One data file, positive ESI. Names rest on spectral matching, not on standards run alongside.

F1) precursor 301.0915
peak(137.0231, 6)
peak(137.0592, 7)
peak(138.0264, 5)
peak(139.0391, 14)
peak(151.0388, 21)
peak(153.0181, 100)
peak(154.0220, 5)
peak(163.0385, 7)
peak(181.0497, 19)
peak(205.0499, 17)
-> C13H17O8+; most likely C13H16O8 as [M+H]+. No structure assigned. Estimated probability 0.82. tR 131 s.
Assigned peaks: 137.0231: C7H5O3+ | 137.0592: C8H9O2+ | 139.0391: C7H7O3+ | 151.0388: C8H7O3+ | 153.0181: C7H5O4+ | 163.0385: C9H7O3+ | 181.0497: C9H9O4+ | 205.0499: C11H9O4+

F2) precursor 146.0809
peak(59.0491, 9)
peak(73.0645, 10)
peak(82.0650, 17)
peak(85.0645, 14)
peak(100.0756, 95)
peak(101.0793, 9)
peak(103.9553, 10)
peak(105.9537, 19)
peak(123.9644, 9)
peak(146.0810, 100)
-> C6H12NO3+; most likely C6H11NO3 as [M+H]+. No structure assigned. Class: Carboxylic acids and derivatives. Estimated probability 0.93. tR 168 s.
Assigned peaks: 59.0491: C3H7O+ | 73.0645: C4H9O+ | 82.0650: C5H8N+ | 85.0645: C5H9O+ | 100.0756: C5H10NO+ | 146.0810: precursor
Candidates for C6H11NO3 [M+H]+, with the chance of each: CN1CC(O)CC1C(=O)O, p=0.04 | O=C(O)C1CCC(O)CN1, p=0.04 | O=C(O)C1CC(O)CCN1, p=0.03 | none of these, p=0.89

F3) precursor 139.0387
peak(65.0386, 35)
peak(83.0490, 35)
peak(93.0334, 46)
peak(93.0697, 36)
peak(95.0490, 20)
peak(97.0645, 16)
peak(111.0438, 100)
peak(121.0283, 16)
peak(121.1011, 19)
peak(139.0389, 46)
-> C7H7O3+; most likely C7H6O3 as [M+H]+. No structure assigned. Estimated probability 0.91. tR 159 s.
Assigned peaks: 65.0386: C5H5+ | 83.0490: C5H7O+ | 93.0334: C6H5O+ | 95.0490: C6H7O+ | 111.0438: C6H7O2+ | 121.0283: C7H5O2+ | 139.0389: precursor
Candidates for C7H6O3 [M+H]+, with the chance of each: COC1=CC(=O)C=CC1=O, p=0.13 | 4-methoxycyclohexa-3,5-diene-1,2-dione, COC1=CC(=O)C(=O)C=C1, p=0.09 | 3-methoxy-[1,2]benzoquinone, COC1=CC=CC(=O)C1=O, p=0.07 | 2-hydroxy-5-methylcyclohexa-2,5-diene-1,4-dione, CC1=CC(=O)C(O)=CC1=O, p=0.05 | 4-(hydroxymethyl)cyclohexa-3,5-diene-1,2-dione, O=C1C=CC(CO)=CC1=O, p=0.04 | none of these, p=0.62

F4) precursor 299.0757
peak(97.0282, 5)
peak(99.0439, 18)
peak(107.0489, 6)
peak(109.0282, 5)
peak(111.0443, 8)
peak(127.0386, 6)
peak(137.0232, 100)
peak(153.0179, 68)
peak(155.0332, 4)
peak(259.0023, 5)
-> Tentative composition C13H15O8+. Estimated probability 0.64. tR 165 s.
Assigned peaks: 97.0282: C5H5O2+ | 99.0439: C5H7O2+ | 107.0489: C7H7O+ | 109.0282: C6H5O2+ | 111.0443: C6H7O2+ | 127.0386: C6H7O3+ | 137.0232: C7H5O3+ | 153.0179: C7H5O4+ | 155.0332: C7H7O4+

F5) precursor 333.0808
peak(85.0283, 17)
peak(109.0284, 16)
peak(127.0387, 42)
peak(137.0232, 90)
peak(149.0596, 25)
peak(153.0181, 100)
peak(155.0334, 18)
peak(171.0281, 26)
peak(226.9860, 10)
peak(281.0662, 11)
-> C13H17O10+; most likely C13H16O10 as [M+H]+. No structure assigned. Estimated probability 0.91. tR 174 s.
Assigned peaks: 85.0283: C4H5O2+ | 109.0284: C6H5O2+ | 127.0387: C6H7O3+ | 137.0232: C7H5O3+ | 149.0596: C9H9O2+ | 153.0181: C7H5O4+ | 155.0334: C7H7O4+ | 171.0281: C7H7O5+

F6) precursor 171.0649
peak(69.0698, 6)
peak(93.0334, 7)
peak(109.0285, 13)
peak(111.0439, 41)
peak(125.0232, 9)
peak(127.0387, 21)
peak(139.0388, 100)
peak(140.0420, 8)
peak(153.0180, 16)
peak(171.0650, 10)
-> The ion is C8H11O4+. Estimated probability 1.00. tR 140 s.
Assigned peaks: 69.0698: C5H9+ | 93.0334: C6H5O+ | 109.0285: C6H5O2+ | 111.0439: C6H7O2+ | 125.0232: C6H5O3+ | 127.0387: C6H7O3+ | 139.0388: C7H7O3+ | 171.0650: precursor

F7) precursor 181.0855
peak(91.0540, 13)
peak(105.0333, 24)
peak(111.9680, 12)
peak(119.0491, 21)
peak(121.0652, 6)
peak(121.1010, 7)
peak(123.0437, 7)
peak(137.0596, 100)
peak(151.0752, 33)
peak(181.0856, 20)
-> The ion is C10H13O3+. Estimated probability 1.00. tR 152 s.
Assigned peaks: 91.0540: C7H7+ | 105.0333: C7H5O+ | 119.0491: C8H7O+ | 121.0652: C8H9O+ | 123.0437: C7H7O2+ | 137.0596: C8H9O2+ | 151.0752: C9H11O2+ | 181.0856: precursor
Candidates for C10H12O3 [M+H]+, with the chance of each: Coniferyl alcohol, COc1cc(C=CCO)ccc1O, p=0.11 | none of these, p=0.89

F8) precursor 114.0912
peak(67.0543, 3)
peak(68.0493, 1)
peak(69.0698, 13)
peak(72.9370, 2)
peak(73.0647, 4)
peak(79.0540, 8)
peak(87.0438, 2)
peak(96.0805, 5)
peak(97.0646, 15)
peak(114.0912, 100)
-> The ion is C6H12NO+. Estimated probability 1.00. tR 149 s.
Assigned peaks: 67.0543: C5H7+ | 68.0493: C4H6N+ | 69.0698: C5H9+ | 73.0647: C4H9O+ | 79.0540: C6H7+ | 96.0805: C6H10N+ | 97.0646: C6H9O+ | 114.0912: precursor

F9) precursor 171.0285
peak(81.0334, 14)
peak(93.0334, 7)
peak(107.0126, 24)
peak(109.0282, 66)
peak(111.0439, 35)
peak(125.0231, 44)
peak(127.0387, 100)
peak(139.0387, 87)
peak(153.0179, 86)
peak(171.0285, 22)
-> Neutral formula C7H6O5 ([M+H]+); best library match Gallic acid, SMILES O=C(O)c1cc(O)c(O)c(O)c1. Stereochemistry is not determined. Belongs to Benzene and substituted derivatives. tR 144 s.
Assigned peaks: 81.0334: C5H5O+ | 109.0282: C6H5O2+ | 125.0231: C6H5O3+ | 127.0387: C6H7O3+ | 153.0179: C7H5O4+ | 171.0285: precursor

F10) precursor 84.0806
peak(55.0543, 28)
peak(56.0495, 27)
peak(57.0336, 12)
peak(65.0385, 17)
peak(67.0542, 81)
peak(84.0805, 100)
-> The ion is C5H10N+. Estimated probability 1.00. tR 147 s.
Assigned peaks: 55.0543: C4H7+ | 56.0495: C3H6N+ | 67.0542: C5H7+ | 84.0805: precursor

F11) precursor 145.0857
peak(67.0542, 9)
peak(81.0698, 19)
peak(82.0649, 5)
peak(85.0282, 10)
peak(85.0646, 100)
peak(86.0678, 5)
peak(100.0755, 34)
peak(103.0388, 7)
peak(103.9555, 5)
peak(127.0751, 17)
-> C7H13O3+; most likely C7H12O3 as [M+H]+. No structure assigned. Estimated probability 0.95. tR 146 s.
Assigned peaks: 67.0542: C5H7+ | 81.0698: C6H9+ | 85.0282: C4H5O2+ | 85.0646: C5H9O+ | 103.0388: C4H7O3+ | 127.0751: C7H11O2+

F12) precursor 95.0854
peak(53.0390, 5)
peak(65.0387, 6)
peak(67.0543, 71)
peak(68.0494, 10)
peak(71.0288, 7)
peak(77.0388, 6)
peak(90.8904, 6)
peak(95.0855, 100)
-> The ion is C7H11+. Estimated probability 0.90. tR 173 s.
Assigned peaks: 53.0390: C4H5+ | 65.0387: C5H5+ | 67.0543: C5H7+ | 95.0855: precursor

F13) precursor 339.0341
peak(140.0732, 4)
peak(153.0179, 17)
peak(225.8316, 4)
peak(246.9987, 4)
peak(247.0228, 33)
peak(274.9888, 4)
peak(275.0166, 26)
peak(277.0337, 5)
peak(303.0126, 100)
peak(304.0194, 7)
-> C14H11O10+; most likely C14H10O10 as [M+H]+. No structure assigned. Estimated probability 0.97. tR 169 s.
Assigned peaks: 153.0179: C7H5O4+ | 247.0228: C12H7O6+ | 277.0337: C13H9O7+

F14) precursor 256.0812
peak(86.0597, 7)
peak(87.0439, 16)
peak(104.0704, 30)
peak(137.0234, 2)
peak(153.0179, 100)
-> C11H14NO6+; most likely C11H13NO6 as [M+H]+. No structure assigned. Class: Carboxylic acids and derivatives. Estimated probability 0.95. tR 171 s.
Assigned peaks: 86.0597: C4H8NO+ | 87.0439: C4H7O2+ | 104.0704: C4H10NO2+ | 153.0179: C7H5O4+
Candidates for C11H13NO6 [M+H]+, with the chance of each: O=C(O)CCCNC(=O)c1c(O)cc(O)cc1O (in silico), p=0.08 | O=C(O)CCCNC(=O)c1cc(O)c(O)cc1O (in silico), p=0.04 | 4-[(3,4,5-trihydroxybenzoyl)amino]butanoic acid, O=C(O)CCCNC(=O)c1cc(O)c(O)c(O)c1 (in silico), p=0.03 | O=C(O)CCCNC(=O)c1ccc(O)c(O)c1O (in silico), p=0.03 | none of these, p=0.82

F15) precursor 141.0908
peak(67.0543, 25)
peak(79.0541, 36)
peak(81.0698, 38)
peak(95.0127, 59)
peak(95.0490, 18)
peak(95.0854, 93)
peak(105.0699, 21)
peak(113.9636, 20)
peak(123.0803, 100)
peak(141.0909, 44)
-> The ion is C8H13O2+. Estimated probability 1.00. tR 174 s.
Assigned peaks: 67.0543: C5H7+ | 79.0541: C6H7+ | 81.0698: C6H9+ | 95.0490: C6H7O+ | 95.0854: C7H11+ | 105.0699: C8H9+ | 123.0803: C8H11O+ | 141.0909: precursor

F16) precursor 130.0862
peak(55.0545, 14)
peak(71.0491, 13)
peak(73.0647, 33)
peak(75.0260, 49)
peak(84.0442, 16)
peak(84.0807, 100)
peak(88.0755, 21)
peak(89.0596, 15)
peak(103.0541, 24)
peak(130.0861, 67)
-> C6H12NO2+; most likely C6H11NO2 as [M+H]+. No structure assigned. Estimated probability 0.97. tR 132 s.
Assigned peaks: 55.0545: C4H7+ | 71.0491: C4H7O+ | 73.0647: C4H9O+ | 84.0442: C4H6NO+ | 84.0807: C5H10N+ | 88.0755: C4H10NO+ | 89.0596: C4H9O2+ | 130.0861: precursor

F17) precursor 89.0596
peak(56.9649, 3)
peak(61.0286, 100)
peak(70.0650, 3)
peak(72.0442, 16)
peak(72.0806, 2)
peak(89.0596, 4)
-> The ion is C4H9O2+. May be an in-source fragment. Estimated probability 0.98. tR 131 s.
Assigned peaks: 61.0286: C2H5O2+ | 89.0596: precursor

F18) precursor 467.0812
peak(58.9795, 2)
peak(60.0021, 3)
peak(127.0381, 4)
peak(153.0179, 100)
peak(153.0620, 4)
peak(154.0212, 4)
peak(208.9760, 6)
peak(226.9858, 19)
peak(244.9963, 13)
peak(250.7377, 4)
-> The ion is C20H19O13+. Estimated probability 0.95. tR 177 s.
Assigned peaks: 153.0179: C7H5O4+
Candidates for C20H20O14 [M+H-H2O]+, with the chance of each: O=C(OCC1OC(OC(=O)c2cc(O)c(O)c(O)c2)C(O)C(O)C1O)c1cc(O)c(O)c(O)c1, p=0.30 | Hamamelitannin, O=C(OCC1OC(O)C(O)(COC(=O)c2cc(O)c(O)c(O)c2)C1O)c1cc(O)c(O)c(O)c1, p=0.06 | O=C(OCC1OC(O)C(OC(=O)c2cc(O)c(O)c(O)c2)C(O)C1O)c1cc(O)c(O)c(O)c1, p=0.05 | O=C(OCC1OC(O)C(O)C(OC(=O)c2cc(O)c(O)c(O)c2)C1O)c1cc(O)c(O)c(O)c1, p=0.05 | O=CC(O)(COC(=O)c1cc(O)c(O)c(O)c1)C(O)C(O)COC(=O)c1cc(O)c(O)c(O)c1, p=0.04 | none of these, p=0.50

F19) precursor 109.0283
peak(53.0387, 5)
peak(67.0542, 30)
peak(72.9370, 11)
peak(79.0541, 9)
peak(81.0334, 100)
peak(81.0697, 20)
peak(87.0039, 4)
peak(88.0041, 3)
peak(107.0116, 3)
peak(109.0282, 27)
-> The ion is C6H5O2+. May be an in-source fragment. Estimated probability 0.96. tR 156 s.
Assigned peaks: 53.0387: C4H5+ | 81.0334: C5H5O+ | 109.0282: precursor

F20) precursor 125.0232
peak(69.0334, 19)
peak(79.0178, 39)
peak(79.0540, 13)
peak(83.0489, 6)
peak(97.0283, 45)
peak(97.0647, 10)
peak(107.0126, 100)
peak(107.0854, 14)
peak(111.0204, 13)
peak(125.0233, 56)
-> The ion is C6H5O3+. May be an in-source fragment. Estimated probability 0.92. tR 153 s.
Assigned peaks: 69.0334: C4H5O+ | 79.0178: C5H3O+ | 97.0283: C5H5O2+ | 125.0233: precursor

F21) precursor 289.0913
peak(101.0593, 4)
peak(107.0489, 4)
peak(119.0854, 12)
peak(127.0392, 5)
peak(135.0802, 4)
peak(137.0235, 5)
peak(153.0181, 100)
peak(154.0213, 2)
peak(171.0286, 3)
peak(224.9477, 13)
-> C12H17O8+; most likely C12H16O8 as [M+H]+. No structure assigned. Class: Benzene and substituted derivatives. Estimated probability 0.98. tR 177 s.
Assigned peaks: 119.0854: C9H11+ | 127.0392: C6H7O3+ | 137.0235: C7H5O3+ | 153.0181: C7H5O4+

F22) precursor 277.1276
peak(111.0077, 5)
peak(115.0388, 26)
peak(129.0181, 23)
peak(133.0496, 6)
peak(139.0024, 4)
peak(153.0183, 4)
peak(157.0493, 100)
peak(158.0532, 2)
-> Level 2: Triethyl citrate | C12H20O7 | [M+H]+ | CCOC(=O)CC(O)(CC(=O)OCC)C(=O)OCC. Belongs to Organic acids and derivatives > Carboxylic acids and derivatives. tR 141 s.
Assigned peaks: 111.0077: C5H3O3+ | 115.0388: C5H7O3+ | 129.0181: C5H5O4+ | 133.0496: C5H9O4+ | 157.0493: C7H9O4+

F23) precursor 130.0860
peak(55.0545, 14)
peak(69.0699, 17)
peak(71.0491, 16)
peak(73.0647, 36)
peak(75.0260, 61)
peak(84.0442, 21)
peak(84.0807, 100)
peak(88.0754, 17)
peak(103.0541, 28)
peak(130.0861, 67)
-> C6H12NO2+; most likely C6H11NO2 as [M+H]+. No structure assigned. Estimated probability 0.97. tR 164 s.
Assigned peaks: 55.0545: C4H7+ | 69.0699: C5H9+ | 71.0491: C4H7O+ | 73.0647: C4H9O+ | 84.0442: C4H6NO+ | 84.0807: C5H10N+ | 88.0754: C4H10NO+ | 130.0861: precursor

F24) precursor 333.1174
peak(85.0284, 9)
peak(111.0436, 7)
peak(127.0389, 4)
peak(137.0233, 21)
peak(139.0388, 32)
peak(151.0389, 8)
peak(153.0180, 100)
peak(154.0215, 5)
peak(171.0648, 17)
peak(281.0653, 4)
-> C14H21O9+; most likely C14H20O9 as [M+H]+. No structure assigned. Class: Organooxygen compounds. Estimated probability 0.95. tR 152 s.
Assigned peaks: 85.0284: C4H5O2+ | 111.0436: C6H7O2+ | 127.0389: C6H7O3+ | 137.0233: C7H5O3+ | 139.0388: C7H7O3+ | 151.0389: C8H7O3+ | 153.0180: C7H5O4+ | 171.0648: C8H11O4+ | 281.0653: C13H13O7+

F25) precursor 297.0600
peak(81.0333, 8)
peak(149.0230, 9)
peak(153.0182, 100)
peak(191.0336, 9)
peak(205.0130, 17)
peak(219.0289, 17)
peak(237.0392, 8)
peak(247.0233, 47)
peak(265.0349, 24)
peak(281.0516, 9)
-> The ion is C13H13O8+. Estimated probability 0.90. tR 133 s.
Assigned peaks: 81.0333: C5H5O+ | 149.0230: C8H5O3+ | 153.0182: C7H5O4+ | 191.0336: C10H7O4+ | 219.0289: C11H7O5+ | 237.0392: C11H9O6+ | 247.0233: C12H7O6+ | 265.0349: C12H9O7+

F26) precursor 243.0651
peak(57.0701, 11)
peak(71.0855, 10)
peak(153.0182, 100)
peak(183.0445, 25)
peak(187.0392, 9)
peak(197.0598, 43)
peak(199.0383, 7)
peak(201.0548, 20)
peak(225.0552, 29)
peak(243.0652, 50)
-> The ion is C14H11O4+. Estimated probability 0.99. tR 143 s.
Assigned peaks: 153.0182: C7H5O4+ | 183.0445: C12H7O2+ | 187.0392: C11H7O3+ | 197.0598: C13H9O2+ | 199.0383: C12H7O3+ | 201.0548: C12H9O3+ | 225.0552: C14H9O3+ | 243.0652: precursor

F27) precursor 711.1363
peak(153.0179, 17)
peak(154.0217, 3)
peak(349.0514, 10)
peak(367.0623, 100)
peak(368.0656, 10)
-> The ion is C28H32NaO20+. Class: Organooxygen compounds. Estimated probability 0.96. tR 146 s.
Assigned peaks: 153.0179: C7H5O4+ | 349.0514: C14H14NaO9+ | 367.0623: C14H16NaO10+

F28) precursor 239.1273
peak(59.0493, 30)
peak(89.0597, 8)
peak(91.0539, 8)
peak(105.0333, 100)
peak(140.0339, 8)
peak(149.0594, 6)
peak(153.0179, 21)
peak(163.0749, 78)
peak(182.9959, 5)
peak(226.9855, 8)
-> C13H19O4+; most likely C13H18O4 as [M+H]+. No structure assigned. Estimated probability 0.97. tR 162 s.
Assigned peaks: 59.0493: C3H7O+ | 89.0597: C4H9O2+ | 91.0539: C7H7+ | 105.0333: C7H5O+ | 149.0594: C9H9O2+ | 153.0179: C7H5O4+ | 163.0749: C10H11O2+
Candidates for C13H18O4 [M+H]+, with the chance of each: 2-[2-(2-methoxyethoxy)ethoxy]-1-phenylethanone, COCCOCCOCC(=O)c1ccccc1, p=0.14 | 1-(2-hydroxypropoxy)propan-2-yl benzoate, CC(O)COCC(C)OC(=O)c1ccccc1, p=0.09 | none of these, p=0.77

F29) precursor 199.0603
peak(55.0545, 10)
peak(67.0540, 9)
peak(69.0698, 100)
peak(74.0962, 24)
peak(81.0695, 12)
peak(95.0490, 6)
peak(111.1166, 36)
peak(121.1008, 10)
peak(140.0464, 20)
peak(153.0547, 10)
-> C9H11O5+; most likely C9H10O5 as [M+H]+. No structure assigned. Estimated probability 0.95. tR 166 s.
Assigned peaks: 55.0545: C4H7+ | 67.0540: C5H7+ | 69.0698: C5H9+ | 81.0695: C6H9+ | 95.0490: C6H7O+ | 140.0464: C7H8O3+• | 153.0547: C8H9O3+
Candidates for C9H10O5 [M+H]+, with the chance of each: Syringic acid, COc1cc(C(=O)O)cc(OC)c1O, p=0.06 | 3-Hydroxy-4,5-dimethoxybenzoic acid, COc1cc(C(=O)O)cc(O)c1OC, p=0.06 | none of these, p=0.88

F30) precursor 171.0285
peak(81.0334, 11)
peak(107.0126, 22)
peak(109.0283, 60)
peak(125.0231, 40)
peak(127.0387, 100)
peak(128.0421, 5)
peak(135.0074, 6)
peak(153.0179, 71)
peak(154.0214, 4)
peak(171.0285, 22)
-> Neutral formula C7H6O5 ([M+H]+); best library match Gallic acid, SMILES O=C(O)c1cc(O)c(O)c(O)c1. Belongs to Benzenoids / Benzene and substituted derivatives. tR 180 s.
Assigned peaks: 81.0334: C5H5O+ | 109.0283: C6H5O2+ | 125.0231: C6H5O3+ | 127.0387: C6H7O3+ | 153.0179: C7H5O4+ | 171.0285: precursor

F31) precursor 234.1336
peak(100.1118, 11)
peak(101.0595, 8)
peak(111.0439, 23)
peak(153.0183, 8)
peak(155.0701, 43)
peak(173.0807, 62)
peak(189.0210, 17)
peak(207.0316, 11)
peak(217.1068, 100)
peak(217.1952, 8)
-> The ion is C10H20NO5+. Estimated probability 1.00. tR 175 s.
Assigned peaks: 101.0595: C5H9O2+ | 111.0439: C6H7O2+ | 155.0701: C8H11O3+ | 173.0807: C8H13O4+ | 217.1068: C10H17O5+

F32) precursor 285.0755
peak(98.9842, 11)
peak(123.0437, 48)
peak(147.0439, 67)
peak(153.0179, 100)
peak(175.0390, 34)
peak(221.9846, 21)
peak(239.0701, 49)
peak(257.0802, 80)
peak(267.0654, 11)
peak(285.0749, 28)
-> C16H13O5+; most likely C16H12O5 as [M+H]+. No structure assigned. Estimated probability 0.92. tR 168 s.
Assigned peaks: 123.0437: C7H7O2+ | 147.0439: C9H7O2+ | 153.0179: C7H5O4+ | 175.0390: C10H7O3+ | 239.0701: C15H11O3+ | 257.0802: C15H13O4+ | 267.0654: C16H11O4+ | 285.0749: precursor
Candidates for C16H12O5 [M+H]+, with the chance of each: Brazilein, O=C1C=CC2=C3c4cc(O)c(O)cc4CC3(O)COC2=C1, p=0.38 | inermin, Oc1ccc2c(c1)OCC1c3cc4c(cc3OC21)OCO4, p=0.04 | O=C1C=C2CC3(O)COc4cc(O)ccc4C3=C2CC1=O, p=0.04 | none of these, p=0.54

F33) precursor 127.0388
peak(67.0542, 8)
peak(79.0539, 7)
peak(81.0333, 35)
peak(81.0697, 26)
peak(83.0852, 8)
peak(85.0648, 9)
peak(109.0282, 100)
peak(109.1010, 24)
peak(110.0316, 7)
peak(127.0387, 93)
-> The ion is C6H7O3+. Estimated probability 1.00. tR 165 s.
Assigned peaks: 81.0333: C5H5O+ | 109.0282: C6H5O2+ | 127.0387: precursor

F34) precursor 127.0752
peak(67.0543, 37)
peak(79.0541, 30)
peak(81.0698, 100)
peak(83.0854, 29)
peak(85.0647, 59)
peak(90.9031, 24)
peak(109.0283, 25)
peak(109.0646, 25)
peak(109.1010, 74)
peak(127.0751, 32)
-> The ion is C7H11O2+. Estimated probability 1.00. tR 131 s.
Assigned peaks: 67.0543: C5H7+ | 79.0541: C6H7+ | 81.0698: C6H9+ | 83.0854: C6H11+ | 85.0647: C5H9O+ | 109.0646: C7H9O+ | 127.0751: precursor

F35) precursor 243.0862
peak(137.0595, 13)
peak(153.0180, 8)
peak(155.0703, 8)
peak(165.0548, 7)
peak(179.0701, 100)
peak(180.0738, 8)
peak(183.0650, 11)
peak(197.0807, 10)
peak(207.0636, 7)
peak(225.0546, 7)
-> C11H15O6+; most likely C11H14O6 as [M+H]+. No structure assigned. Estimated probability 0.97. tR 185 s.
Assigned peaks: 137.0595: C8H9O2+ | 153.0180: C7H5O4+ | 155.0703: C8H11O3+ | 165.0548: C9H9O3+ | 179.0701: C10H11O3+ | 183.0650: C9H11O4+ | 197.0807: C10H13O4+

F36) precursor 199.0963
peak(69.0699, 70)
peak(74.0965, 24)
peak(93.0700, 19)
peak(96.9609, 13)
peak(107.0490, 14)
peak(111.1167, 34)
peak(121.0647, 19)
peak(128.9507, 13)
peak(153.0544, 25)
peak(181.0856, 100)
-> The ion is C10H15O4+. Class: Phenols. Estimated probability 1.00. tR 178 s.
Assigned peaks: 69.0699: C5H9+ | 93.0700: C7H9+ | 107.0490: C7H7O+ | 111.1167: C8H15+ | 121.0647: C8H9O+ | 153.0544: C8H9O3+ | 181.0856: C10H13O3+

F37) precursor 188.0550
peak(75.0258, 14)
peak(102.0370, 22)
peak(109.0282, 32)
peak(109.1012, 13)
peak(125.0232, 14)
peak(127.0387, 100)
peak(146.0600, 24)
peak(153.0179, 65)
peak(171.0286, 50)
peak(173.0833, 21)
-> C7H10NO5+; most likely C7H6O5 as [M+NH4]+. No structure assigned. Class: Benzene and substituted derivatives. Estimated probability 0.96. tR 162 s.
Assigned peaks: 109.0282: C6H5O2+ | 125.0232: C6H5O3+ | 127.0387: C6H7O3+ | 153.0179: C7H5O4+ | 171.0286: C7H7O5+
Candidates for C7H6O5 [M+NH4]+, with the chance of each: Gallic acid, O=C(O)c1cc(O)c(O)c(O)c1, p=0.43 | none of these, p=0.57

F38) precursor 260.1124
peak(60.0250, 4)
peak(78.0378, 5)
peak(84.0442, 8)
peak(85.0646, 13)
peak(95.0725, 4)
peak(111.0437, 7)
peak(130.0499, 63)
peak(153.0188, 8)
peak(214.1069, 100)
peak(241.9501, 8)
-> C11H18NO6+; most likely C11H17NO6 as [M+H]+. No structure assigned. Class: Carboxylic acids and derivatives. Estimated probability 0.92. tR 150 s.
Assigned peaks: 84.0442: C4H6NO+ | 85.0646: C5H9O+ | 111.0437: C6H7O2+ | 130.0499: C5H8NO3+ | 214.1069: C10H16NO4+

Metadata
Organisms in the study include: Aspergillaceae sp., Meruliaceae sp.
Instrument: Q Exactive Plus
Material: unwetted wood shavings
Extract: 50/50 methanol/water
Project: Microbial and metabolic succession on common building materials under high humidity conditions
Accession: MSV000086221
